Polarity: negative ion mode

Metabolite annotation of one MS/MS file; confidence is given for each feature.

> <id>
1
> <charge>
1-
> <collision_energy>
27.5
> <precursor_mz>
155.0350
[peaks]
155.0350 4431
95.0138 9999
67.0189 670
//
The ion is best explained as C7H7O4-.
Fragment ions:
155.0350 precursor
95.0138 C5H3O2- loss of C2H4O2
67.0189 C4H3O- loss of C3H4O3

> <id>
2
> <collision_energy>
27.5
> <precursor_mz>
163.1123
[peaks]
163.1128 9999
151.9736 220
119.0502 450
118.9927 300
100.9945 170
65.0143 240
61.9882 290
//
Not annotated.

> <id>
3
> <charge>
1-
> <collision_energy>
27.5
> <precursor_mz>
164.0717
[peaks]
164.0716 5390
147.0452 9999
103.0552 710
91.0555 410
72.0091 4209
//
Phenylalanine, NC(Cc1ccccc1)C(=O)O; C9H11NO2, [M-H]-. No standard was run.
Ranked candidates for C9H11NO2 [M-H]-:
Phenylalanine, NC(Cc1ccccc1)C(=O)O: 97%
other: 3%
Fragment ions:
164.0716 precursor
147.0452 C9H7O2- loss of NH3
103.0552 C8H7- loss of CH3NO2
91.0555 C7H7- loss of C2H3NO2
72.0091 C2H2NO2- loss of C7H8
